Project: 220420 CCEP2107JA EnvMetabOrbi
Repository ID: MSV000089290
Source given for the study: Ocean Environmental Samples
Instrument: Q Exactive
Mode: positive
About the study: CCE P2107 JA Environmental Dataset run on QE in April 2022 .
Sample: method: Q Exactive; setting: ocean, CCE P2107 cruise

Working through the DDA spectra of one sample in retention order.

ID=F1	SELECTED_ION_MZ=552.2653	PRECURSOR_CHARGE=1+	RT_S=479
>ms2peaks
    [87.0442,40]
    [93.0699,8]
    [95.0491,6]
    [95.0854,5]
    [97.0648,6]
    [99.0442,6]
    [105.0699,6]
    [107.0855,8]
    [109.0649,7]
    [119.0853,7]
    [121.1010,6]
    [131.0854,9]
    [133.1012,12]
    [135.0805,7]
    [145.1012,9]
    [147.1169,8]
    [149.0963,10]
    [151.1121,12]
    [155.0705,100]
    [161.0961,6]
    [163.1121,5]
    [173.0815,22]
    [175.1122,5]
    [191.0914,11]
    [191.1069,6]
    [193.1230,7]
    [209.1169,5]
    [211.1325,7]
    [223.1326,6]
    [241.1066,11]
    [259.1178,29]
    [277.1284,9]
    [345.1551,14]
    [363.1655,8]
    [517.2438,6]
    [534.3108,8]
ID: C24H42NO13+; most likely C24H38O13 as [M+NH4]+. No structure assigned. Likely class: Carboxylic acids and derivatives. Estimated probability 0.98.
Candidates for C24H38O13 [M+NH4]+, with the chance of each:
  0.50 CC(O)CC(=O)OC(C)CC(=O)OC(C)CC(=O)OC(C)CC(=O)OC(C)CC(=O)OC(C)CC(=O)O
  0.50 not listed
Peaks:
  87.0442 C4H7O2+
  93.0699 C7H9+
  95.0491 C6H7O+
  95.0854 C7H11+
  97.0648 C6H9O+
  99.0442 C5H7O2+
  105.0699 C8H9+
  107.0855 C8H11+
  109.0649 C7H9O+
  119.0853 C9H11+
  135.0805 C9H11O+
  147.1169 C11H15+
  151.1121 C10H15O+
  155.0705 C8H11O3+
  161.0961 C11H13O+
  163.1121 C11H15O+
  173.0815 C8H13O4+
  175.1122 C12H15O+
  191.0914 C8H15O5+
  191.1069 C12H15O2+
  193.1230 C12H17O2+
  209.1169 C12H17O3+
  211.1325 C12H19O3+
  223.1326 C13H19O3+
  241.1066 C12H17O5+
  259.1178 C12H19O6+
  277.1284 C12H21O7+
  345.1551 C16H25O8+
  363.1655 C16H27O9+

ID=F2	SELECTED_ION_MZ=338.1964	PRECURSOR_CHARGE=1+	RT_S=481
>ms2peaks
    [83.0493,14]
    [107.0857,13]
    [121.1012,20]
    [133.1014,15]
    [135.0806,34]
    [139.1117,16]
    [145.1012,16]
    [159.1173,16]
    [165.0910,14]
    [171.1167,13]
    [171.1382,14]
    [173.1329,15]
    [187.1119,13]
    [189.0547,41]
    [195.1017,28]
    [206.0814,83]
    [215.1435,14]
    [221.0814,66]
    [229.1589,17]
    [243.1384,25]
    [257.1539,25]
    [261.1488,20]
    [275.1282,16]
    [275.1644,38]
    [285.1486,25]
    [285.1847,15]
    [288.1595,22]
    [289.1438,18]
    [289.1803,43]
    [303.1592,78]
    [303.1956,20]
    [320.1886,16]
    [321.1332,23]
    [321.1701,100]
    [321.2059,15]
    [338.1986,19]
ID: The ion is C18H28NO5+. Estimated probability 1.00.
Peaks:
  83.0493 C5H7O+
  107.0857 C8H11+
  135.0806 C9H11O+
  139.1117 C9H15O+
  159.1173 C12H15+
  165.0910 C10H13O2+
  171.1167 C13H15+
  171.1382 C10H19O2+
  173.1329 C13H17+
  187.1119 C13H15O+
  195.1017 C11H15O3+
  206.0814 C11H12NO3+
  215.1435 C15H19O+
  221.0814 C12H13O4+
  229.1589 C16H21O+
  243.1384 C16H19O2+
  257.1539 C17H21O2+
  261.1488 C16H21O3+
  275.1282 C16H19O4+
  275.1644 C17H23O3+
  285.1486 C18H21O3+
  288.1595 C17H22NO3+
  289.1438 C17H21O4+
  303.1592 C18H23O4+
  321.1701 C18H25O5+
  338.1986 C18H28NO5+ (precursor)

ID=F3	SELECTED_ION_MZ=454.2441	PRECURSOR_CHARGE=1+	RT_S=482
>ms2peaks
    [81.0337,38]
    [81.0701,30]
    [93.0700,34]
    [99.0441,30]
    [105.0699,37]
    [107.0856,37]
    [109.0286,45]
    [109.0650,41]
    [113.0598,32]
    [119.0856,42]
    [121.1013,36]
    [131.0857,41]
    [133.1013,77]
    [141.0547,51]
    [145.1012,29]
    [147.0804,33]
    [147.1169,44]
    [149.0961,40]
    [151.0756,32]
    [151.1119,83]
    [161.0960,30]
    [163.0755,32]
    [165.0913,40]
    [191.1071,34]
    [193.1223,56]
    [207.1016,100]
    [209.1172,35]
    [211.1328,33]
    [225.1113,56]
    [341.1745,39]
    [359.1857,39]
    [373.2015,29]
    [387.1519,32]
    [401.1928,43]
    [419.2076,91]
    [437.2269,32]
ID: C23H36NO8+; most likely C23H32O8 as [M+NH4]+. No structure assigned. Estimated probability 0.98.
Peaks:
  81.0337 C5H5O+
  81.0701 C6H9+
  93.0700 C7H9+
  99.0441 C5H7O2+
  105.0699 C8H9+
  107.0856 C8H11+
  109.0286 C6H5O2+
  109.0650 C7H9O+
  113.0598 C6H9O2+
  119.0856 C9H11+
  141.0547 C7H9O3+
  147.0804 C10H11O+
  147.1169 C11H15+
  151.0756 C9H11O2+
  151.1119 C10H15O+
  161.0960 C11H13O+
  163.0755 C10H11O2+
  165.0913 C10H13O2+
  191.1071 C12H15O2+
  193.1223 C12H17O2+
  207.1016 C12H15O3+
  209.1172 C12H17O3+
  211.1328 C12H19O3+
  341.1745 C21H25O4+
  359.1857 C21H27O5+
  373.2015 C22H29O5+
  419.2076 C23H31O7+

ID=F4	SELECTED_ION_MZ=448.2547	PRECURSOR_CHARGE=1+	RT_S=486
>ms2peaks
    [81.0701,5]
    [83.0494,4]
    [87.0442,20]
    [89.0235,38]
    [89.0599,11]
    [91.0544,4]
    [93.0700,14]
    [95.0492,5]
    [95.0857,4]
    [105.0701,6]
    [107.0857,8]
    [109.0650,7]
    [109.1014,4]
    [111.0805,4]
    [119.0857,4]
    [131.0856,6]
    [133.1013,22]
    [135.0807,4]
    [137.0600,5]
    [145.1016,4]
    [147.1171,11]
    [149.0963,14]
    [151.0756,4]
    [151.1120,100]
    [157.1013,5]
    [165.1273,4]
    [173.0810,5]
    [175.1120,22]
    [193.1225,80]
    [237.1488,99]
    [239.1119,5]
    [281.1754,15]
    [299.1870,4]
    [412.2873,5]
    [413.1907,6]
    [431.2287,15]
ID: Ion formula probably C21H38NO9+. Estimated probability 0.53.
Peaks:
  81.0701 C6H9+
  87.0442 C4H7O2+
  89.0235 C3H5O3+
  89.0599 C4H9O2+
  91.0544 C7H7+
  93.0700 C7H9+
  95.0492 C6H7O+
  105.0701 C8H9+
  107.0857 C8H11+
  109.0650 C7H9O+
  109.1014 C8H13+
  119.0857 C9H11+
  137.0600 C8H9O2+
  147.1171 C11H15+
  151.0756 C9H11O2+
  151.1120 C10H15O+
  157.1013 C12H13+
  173.0810 C8H13O4+
  175.1120 C12H15O+
  193.1225 C12H17O2+
  237.1488 C14H21O3+
  239.1119 C9H19O7+
  281.1754 C16H25O4+
  431.2287 C21H35O9+

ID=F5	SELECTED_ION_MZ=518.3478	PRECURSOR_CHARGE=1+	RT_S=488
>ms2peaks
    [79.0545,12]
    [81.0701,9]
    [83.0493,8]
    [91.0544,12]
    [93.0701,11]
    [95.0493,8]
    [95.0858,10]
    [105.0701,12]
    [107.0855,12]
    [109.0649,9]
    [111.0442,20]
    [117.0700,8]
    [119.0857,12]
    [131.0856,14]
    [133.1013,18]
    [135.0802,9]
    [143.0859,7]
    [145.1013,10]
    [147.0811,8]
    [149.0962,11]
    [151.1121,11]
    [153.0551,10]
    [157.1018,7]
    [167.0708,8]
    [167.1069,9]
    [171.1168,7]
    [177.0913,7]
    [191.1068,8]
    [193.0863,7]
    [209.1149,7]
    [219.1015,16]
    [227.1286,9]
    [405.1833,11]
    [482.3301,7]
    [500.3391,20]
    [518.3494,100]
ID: The ion is C30H48NO6+. Estimated probability 0.98.
Peaks:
  79.0545 C6H7+
  81.0701 C6H9+
  83.0493 C5H7O+
  91.0544 C7H7+
  93.0701 C7H9+
  95.0493 C6H7O+
  95.0858 C7H11+
  105.0701 C8H9+
  107.0855 C8H11+
  109.0649 C7H9O+
  111.0442 C6H7O2+
  117.0700 C9H9+
  119.0857 C9H11+
  135.0802 C9H11O+
  143.0859 C11H11+
  147.0811 C10H11O+
  151.1121 C10H15O+
  153.0551 C8H9O3+
  157.1018 C12H13+
  167.0708 C9H11O3+
  167.1069 C10H15O2+
  171.1168 C13H15+
  177.0913 C11H13O2+
  191.1068 C12H15O2+
  193.0863 C11H13O3+
  219.1015 C13H15O3+
  227.1286 C12H19O4+
  500.3391 C30H46NO5+
  518.3494 C30H48NO6+ (precursor)

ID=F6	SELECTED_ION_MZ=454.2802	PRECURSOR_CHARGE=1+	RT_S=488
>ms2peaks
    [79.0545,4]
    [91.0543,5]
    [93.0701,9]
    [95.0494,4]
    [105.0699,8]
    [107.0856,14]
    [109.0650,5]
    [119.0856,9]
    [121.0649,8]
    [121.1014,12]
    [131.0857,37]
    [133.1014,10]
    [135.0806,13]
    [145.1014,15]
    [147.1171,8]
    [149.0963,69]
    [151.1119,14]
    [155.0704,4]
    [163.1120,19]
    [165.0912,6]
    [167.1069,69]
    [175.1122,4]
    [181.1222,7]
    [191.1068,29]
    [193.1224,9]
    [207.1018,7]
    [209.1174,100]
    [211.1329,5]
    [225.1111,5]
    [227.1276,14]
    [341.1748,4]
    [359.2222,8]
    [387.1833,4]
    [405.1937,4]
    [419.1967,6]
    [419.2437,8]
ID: C24H40NO7+; most likely C24H36O7 as [M+NH4]+. No structure assigned. Estimated probability 1.00.
Peaks:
  79.0545 C6H7+
  91.0543 C7H7+
  93.0701 C7H9+
  105.0699 C8H9+
  107.0856 C8H11+
  109.0650 C7H9O+
  119.0856 C9H11+
  121.0649 C8H9O+
  135.0806 C9H11O+
  147.1171 C11H15+
  151.1119 C10H15O+
  163.1120 C11H15O+
  165.0912 C10H13O2+
  167.1069 C10H15O2+
  175.1122 C12H15O+
  181.1222 C11H17O2+
  191.1068 C12H15O2+
  193.1224 C12H17O2+
  207.1018 C12H15O3+
  209.1174 C12H17O3+
  211.1329 C12H19O3+
  227.1276 C12H19O4+
  359.2222 C22H31O4+
  419.2437 C24H35O6+

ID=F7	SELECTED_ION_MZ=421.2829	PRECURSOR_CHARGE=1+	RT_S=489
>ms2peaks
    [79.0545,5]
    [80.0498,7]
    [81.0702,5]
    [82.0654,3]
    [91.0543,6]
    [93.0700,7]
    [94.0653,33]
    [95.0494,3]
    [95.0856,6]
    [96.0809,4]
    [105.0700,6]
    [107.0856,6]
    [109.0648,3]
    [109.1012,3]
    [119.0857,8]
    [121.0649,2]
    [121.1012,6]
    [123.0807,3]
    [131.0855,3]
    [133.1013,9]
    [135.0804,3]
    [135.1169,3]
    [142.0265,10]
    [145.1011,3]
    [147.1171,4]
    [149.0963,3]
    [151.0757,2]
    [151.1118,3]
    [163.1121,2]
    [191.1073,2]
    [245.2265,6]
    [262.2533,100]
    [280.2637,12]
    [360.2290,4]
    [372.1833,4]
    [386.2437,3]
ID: C20H42N2O5P+; most likely C20H41N2O5P as [M+H]+. No structure assigned. Likely class: Organic phosphoric acids and derivatives. Estimated probability 0.96.
Candidates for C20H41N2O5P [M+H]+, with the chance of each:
  0.16 CCCCCCCCCC=CCCC=CC(O)C(N)COP(=O)(O)OCCN (in silico)
  0.84 not listed
Peaks:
  79.0545 C6H7+
  80.0498 C5H6N+
  81.0702 C6H9+
  91.0543 C7H7+
  93.0700 C7H9+
  94.0653 C6H8N+
  95.0856 C7H11+
  105.0700 C8H9+
  107.0856 C8H11+
  119.0857 C9H11+
  142.0265 C2H9NO4P+
  147.1171 C11H15+
  245.2265 C18H29+
  262.2533 C18H32N+
  280.2637 C18H34NO+

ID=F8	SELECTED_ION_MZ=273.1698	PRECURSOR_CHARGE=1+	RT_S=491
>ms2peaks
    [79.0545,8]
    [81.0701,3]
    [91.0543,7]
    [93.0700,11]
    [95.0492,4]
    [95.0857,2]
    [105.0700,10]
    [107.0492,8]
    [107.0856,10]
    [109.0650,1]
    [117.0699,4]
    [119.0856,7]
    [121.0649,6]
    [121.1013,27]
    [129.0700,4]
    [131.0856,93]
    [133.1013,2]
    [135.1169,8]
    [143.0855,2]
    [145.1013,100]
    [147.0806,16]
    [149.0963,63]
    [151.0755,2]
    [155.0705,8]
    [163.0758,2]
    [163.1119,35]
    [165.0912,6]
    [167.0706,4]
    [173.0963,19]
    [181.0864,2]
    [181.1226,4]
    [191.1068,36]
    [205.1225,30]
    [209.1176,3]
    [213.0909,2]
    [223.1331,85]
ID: C14H25O5+; most likely C14H24O5 as [M+H]+. No structure assigned. Estimated probability 0.97.
Peaks:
  79.0545 C6H7+
  91.0543 C7H7+
  93.0700 C7H9+
  95.0492 C6H7O+
  105.0700 C8H9+
  107.0492 C7H7O+
  107.0856 C8H11+
  119.0856 C9H11+
  121.0649 C8H9O+
  129.0700 C10H9+
  135.1169 C10H15+
  147.0806 C10H11O+
  155.0705 C8H11O3+
  163.1119 C11H15O+
  173.0963 C12H13O+
  191.1068 C12H15O2+
  205.1225 C13H17O2+
  223.1331 C13H19O3+

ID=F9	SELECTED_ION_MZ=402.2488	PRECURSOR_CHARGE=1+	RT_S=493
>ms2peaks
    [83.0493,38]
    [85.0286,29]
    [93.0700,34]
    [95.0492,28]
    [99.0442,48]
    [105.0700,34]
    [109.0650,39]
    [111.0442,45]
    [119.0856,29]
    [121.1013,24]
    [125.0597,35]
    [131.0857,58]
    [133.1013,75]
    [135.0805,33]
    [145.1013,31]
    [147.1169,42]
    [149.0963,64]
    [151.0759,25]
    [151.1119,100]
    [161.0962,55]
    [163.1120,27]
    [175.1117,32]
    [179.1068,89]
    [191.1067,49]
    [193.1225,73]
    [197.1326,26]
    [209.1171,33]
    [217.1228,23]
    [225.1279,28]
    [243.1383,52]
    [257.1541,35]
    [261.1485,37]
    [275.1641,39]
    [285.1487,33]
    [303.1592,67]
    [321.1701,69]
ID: C20H36NO7+; most likely C20H32O7 as [M+NH4]+. No structure assigned. Estimated probability 0.98.
Peaks:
  83.0493 C5H7O+
  85.0286 C4H5O2+
  93.0700 C7H9+
  95.0492 C6H7O+
  99.0442 C5H7O2+
  105.0700 C8H9+
  109.0650 C7H9O+
  111.0442 C6H7O2+
  119.0856 C9H11+
  125.0597 C7H9O2+
  135.0805 C9H11O+
  147.1169 C11H15+
  151.0759 C9H11O2+
  151.1119 C10H15O+
  161.0962 C11H13O+
  163.1120 C11H15O+
  175.1117 C12H15O+
  179.1068 C11H15O2+
  191.1067 C12H15O2+
  193.1225 C12H17O2+
  197.1326 C15H17+
  209.1171 C12H17O3+
  217.1228 C14H17O2+
  257.1541 C17H21O2+
  275.1641 C17H23O3+
  285.1487 C18H21O3+
  303.1592 C18H23O4+
  321.1701 C18H25O5+

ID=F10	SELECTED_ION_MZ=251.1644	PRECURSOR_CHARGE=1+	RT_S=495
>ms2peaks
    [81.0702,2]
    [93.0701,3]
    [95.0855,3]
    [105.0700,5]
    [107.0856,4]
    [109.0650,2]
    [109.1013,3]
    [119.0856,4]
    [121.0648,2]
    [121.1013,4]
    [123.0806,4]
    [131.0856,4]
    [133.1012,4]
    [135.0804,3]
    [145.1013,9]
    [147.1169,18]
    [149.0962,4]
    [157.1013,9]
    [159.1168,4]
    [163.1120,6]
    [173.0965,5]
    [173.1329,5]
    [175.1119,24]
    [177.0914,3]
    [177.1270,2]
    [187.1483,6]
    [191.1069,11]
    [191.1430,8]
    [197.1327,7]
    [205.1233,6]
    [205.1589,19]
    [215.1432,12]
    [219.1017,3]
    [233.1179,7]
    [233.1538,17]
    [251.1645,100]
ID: Level 3: related to the [M+H]+ ion of Damsin, C=C1C(=O)OC2C1CCC(C)C1CCC(=O)C12C, with +H2 (+2.0157 Da). So [M+H]+ of C15H22O3. Likely change: two more hydrogens (a reduced form). The scaffold is a hypothesis.
Peaks:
  81.0702 C6H9+
  93.0701 C7H9+
  95.0855 C7H11+
  105.0700 C8H9+
  107.0856 C8H11+
  109.0650 C7H9O+
  109.1013 C8H13+
  119.0856 C9H11+
  121.0648 C8H9O+
  123.0806 C8H11O+
  135.0804 C9H11O+
  147.1169 C11H15+
  157.1013 C12H13+
  159.1168 C12H15+
  163.1120 C11H15O+
  173.0965 C12H13O+
  173.1329 C13H17+
  175.1119 C12H15O+
  177.0914 C11H13O2+
  177.1270 C12H17O+
  187.1483 C14H19+
  191.1069 C12H15O2+
  191.1430 C13H19O+
  197.1327 C15H17+
  205.1589 C14H21O+
  215.1432 C15H19O+
  233.1538 C15H21O2+
  251.1645 C15H23O3+ (precursor)

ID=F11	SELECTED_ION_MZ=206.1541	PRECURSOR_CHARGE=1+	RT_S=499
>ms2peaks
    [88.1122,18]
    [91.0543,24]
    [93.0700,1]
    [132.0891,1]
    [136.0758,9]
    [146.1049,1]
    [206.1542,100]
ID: C13H20NO+; most likely C13H19NO as [M+H]+. No structure assigned. Estimated probability 1.00.
Candidates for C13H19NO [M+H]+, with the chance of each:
  0.09 N-pentyl-2-phenylacetamide, CCCCCNC(=O)Cc1ccccc1
  0.07 N-(2-methylbutyl)-2-phenylacetamide, CCC(C)CNC(=O)Cc1ccccc1
  0.84 not listed
Peaks:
  88.1122 C5H14N+
  91.0543 C7H7+
  93.0700 C7H9+
  136.0758 C8H10NO+
  206.1542 C13H20NO+ (precursor)

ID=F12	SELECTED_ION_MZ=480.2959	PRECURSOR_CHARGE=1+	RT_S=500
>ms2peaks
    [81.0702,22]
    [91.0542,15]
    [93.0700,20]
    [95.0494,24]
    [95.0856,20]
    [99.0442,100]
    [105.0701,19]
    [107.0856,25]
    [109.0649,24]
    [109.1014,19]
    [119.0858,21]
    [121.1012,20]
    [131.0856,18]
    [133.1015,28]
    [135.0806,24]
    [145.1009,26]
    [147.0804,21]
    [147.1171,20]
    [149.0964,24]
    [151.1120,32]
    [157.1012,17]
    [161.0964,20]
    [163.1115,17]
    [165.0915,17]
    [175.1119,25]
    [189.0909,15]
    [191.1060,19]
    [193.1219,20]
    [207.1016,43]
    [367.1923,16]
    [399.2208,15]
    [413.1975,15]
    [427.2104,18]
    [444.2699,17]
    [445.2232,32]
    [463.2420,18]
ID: C26H42NO7+; most likely C26H38O7 as [M+NH4]+. No structure assigned. Estimated probability 0.96.
Peaks:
  81.0702 C6H9+
  91.0542 C7H7+
  93.0700 C7H9+
  95.0494 C6H7O+
  95.0856 C7H11+
  99.0442 C5H7O2+
  105.0701 C8H9+
  107.0856 C8H11+
  109.0649 C7H9O+
  109.1014 C8H13+
  119.0858 C9H11+
  135.0806 C9H11O+
  147.0804 C10H11O+
  147.1171 C11H15+
  151.1120 C10H15O+
  157.1012 C12H13+
  161.0964 C11H13O+
  163.1115 C11H15O+
  165.0915 C10H13O2+
  175.1119 C12H15O+
  189.0909 C12H13O2+
  191.1060 C12H15O2+
  193.1219 C12H17O2+
  207.1016 C12H15O3+

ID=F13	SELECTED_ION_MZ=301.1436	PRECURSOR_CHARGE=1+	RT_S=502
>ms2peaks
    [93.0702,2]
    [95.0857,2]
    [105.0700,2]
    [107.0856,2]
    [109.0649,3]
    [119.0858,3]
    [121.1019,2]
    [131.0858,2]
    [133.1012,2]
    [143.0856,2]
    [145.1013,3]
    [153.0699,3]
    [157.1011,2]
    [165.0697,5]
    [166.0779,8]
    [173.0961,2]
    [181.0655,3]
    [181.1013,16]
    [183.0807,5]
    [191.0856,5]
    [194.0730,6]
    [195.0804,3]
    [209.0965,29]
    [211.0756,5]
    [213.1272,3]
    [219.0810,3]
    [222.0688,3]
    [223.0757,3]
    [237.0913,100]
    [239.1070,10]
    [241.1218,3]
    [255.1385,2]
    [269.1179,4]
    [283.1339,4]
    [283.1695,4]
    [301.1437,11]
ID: The ion is C18H21O4+. Estimated probability 1.00.
Peaks:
  165.0697 C13H9+
  181.1013 C14H13+
  183.0807 C13H11O+
  191.0856 C15H11+
  209.0965 C15H13O+
  211.0756 C14H11O2+
  237.0913 C16H13O2+
  239.1070 C16H15O2+
  269.1179 C17H17O3+
  301.1437 C18H21O4+ (precursor)

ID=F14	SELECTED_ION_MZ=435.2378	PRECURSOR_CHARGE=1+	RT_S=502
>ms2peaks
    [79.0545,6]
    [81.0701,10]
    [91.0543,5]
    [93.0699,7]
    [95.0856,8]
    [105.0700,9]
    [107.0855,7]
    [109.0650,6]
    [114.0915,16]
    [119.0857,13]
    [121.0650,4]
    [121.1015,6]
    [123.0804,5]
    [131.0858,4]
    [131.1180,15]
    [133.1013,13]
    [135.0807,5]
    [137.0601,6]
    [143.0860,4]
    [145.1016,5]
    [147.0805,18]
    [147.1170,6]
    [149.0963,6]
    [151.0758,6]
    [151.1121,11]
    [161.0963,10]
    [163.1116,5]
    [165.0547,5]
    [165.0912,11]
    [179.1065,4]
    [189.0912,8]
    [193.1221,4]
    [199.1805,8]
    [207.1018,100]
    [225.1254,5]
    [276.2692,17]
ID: The ion is C24H35O7+. Estimated probability 0.99.
Peaks:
  79.0545 C6H7+
  81.0701 C6H9+
  91.0543 C7H7+
  93.0699 C7H9+
  95.0856 C7H11+
  105.0700 C8H9+
  107.0855 C8H11+
  109.0650 C7H9O+
  119.0857 C9H11+
  121.0650 C8H9O+
  123.0804 C8H11O+
  135.0807 C9H11O+
  137.0601 C8H9O2+
  143.0860 C11H11+
  147.0805 C10H11O+
  147.1170 C11H15+
  151.0758 C9H11O2+
  151.1121 C10H15O+
  161.0963 C11H13O+
  163.1116 C11H15O+
  165.0547 C9H9O3+
  165.0912 C10H13O2+
  179.1065 C11H15O2+
  189.0912 C12H13O2+
  193.1221 C12H17O2+
  207.1018 C12H15O3+

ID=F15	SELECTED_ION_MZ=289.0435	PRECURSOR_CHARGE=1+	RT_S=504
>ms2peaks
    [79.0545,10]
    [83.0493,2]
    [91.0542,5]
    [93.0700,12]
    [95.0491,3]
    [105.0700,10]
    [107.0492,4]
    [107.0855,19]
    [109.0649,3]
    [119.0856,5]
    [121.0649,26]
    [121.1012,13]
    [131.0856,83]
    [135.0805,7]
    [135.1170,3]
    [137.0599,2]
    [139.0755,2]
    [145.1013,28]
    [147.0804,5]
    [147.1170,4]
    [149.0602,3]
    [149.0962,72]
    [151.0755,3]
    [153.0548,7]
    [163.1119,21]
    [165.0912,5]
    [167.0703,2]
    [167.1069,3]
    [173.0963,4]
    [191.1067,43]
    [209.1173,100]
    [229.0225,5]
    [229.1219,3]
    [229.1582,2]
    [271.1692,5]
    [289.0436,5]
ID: C12H18BrO3+; most likely C12H17BrO3 as [M+H]+. No structure assigned. Estimated probability 0.97.
Peaks:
  79.0545 C6H7+
  91.0542 C7H7+
  93.0700 C7H9+
  105.0700 C8H9+
  107.0492 C7H7O+
  107.0855 C8H11+
  119.0856 C9H11+
  121.0649 C8H9O+
  135.0805 C9H11O+
  147.0804 C10H11O+
  153.0548 C8H9O3+
  163.1119 C11H15O+
  165.0912 C10H13O2+
  173.0963 C12H13O+
  191.1067 C12H15O2+
  209.1173 C12H17O3+
  229.0225 C10H14BrO+
  289.0436 C12H18BrO3+ (precursor)

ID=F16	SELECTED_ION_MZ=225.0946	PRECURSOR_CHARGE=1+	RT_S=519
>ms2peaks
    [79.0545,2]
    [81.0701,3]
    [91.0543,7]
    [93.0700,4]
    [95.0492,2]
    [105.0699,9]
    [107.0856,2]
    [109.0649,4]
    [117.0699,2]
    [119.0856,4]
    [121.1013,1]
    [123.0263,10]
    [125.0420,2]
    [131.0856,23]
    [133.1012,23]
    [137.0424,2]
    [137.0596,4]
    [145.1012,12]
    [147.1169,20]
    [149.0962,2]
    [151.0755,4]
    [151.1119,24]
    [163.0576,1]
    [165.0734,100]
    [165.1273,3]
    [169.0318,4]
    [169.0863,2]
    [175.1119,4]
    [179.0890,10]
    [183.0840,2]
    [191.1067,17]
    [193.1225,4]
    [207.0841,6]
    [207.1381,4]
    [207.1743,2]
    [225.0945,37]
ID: Ion formula probably C12H17O2S+. Estimated probability 0.72.
Peaks:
  91.0543 C7H7+
  93.0700 C7H9+
  105.0699 C8H9+
  109.0649 C7H9O+
  123.0263 C7H7S+
  147.1169 C11H15+
  151.1119 C10H15O+
  165.0734 C10H13S+
  169.0318 C8H9O2S+
  175.1119 C12H15O+
  179.0890 C11H15S+
  191.1067 C12H15O2+
  207.0841 C12H15OS+
  225.0945 C12H17O2S+ (precursor)

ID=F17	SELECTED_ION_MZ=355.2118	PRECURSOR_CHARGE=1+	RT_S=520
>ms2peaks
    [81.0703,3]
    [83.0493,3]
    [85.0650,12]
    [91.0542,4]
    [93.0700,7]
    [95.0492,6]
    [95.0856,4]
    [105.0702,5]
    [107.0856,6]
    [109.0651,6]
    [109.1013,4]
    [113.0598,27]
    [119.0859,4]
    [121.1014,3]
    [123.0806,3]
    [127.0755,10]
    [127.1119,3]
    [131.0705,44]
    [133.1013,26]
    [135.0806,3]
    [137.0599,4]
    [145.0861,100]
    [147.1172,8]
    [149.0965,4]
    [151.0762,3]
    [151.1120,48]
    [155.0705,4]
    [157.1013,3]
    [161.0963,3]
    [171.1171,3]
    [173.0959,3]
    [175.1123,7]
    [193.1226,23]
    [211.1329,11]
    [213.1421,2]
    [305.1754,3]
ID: The ion is C19H31O6+. Estimated probability 0.99.
Peaks:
  85.0650 C5H9O+
  93.0700 C7H9+
  95.0492 C6H7O+
  95.0856 C7H11+
  105.0702 C8H9+
  107.0856 C8H11+
  109.0651 C7H9O+
  109.1013 C8H13+
  113.0598 C6H9O2+
  127.0755 C7H11O2+
  131.0705 C6H11O3+
  147.1172 C11H15+
  151.1120 C10H15O+
  175.1123 C12H15O+
  193.1226 C12H17O2+
  211.1329 C12H19O3+

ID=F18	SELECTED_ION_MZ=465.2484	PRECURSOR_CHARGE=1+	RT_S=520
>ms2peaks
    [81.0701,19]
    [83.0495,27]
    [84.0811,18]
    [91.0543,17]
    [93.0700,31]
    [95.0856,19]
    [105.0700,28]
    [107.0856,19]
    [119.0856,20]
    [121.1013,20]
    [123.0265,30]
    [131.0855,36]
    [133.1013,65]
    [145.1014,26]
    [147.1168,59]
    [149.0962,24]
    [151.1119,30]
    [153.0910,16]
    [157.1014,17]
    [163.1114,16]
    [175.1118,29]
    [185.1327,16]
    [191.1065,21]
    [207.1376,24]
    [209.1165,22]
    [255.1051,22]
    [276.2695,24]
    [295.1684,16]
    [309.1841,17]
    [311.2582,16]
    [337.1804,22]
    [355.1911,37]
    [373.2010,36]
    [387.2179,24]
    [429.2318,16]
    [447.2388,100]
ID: Best formula C25H36O8 as [M+H]+; not identified further.
Peaks:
  81.0701 C6H9+
  83.0495 C5H7O+
  91.0543 C7H7+
  93.0700 C7H9+
  95.0856 C7H11+
  105.0700 C8H9+
  107.0856 C8H11+
  119.0856 C9H11+
  147.1168 C11H15+
  151.1119 C10H15O+
  153.0910 C9H13O2+
  157.1014 C12H13+
  163.1114 C11H15O+
  175.1118 C12H15O+
  185.1327 C14H17+
  191.1065 C12H15O2+
  207.1376 C13H19O2+
  209.1165 C12H17O3+
  337.1804 C22H25O3+
  355.1911 C22H27O4+
  373.2010 C22H29O5+
  387.2179 C23H31O5+
  447.2388 C25H35O7+
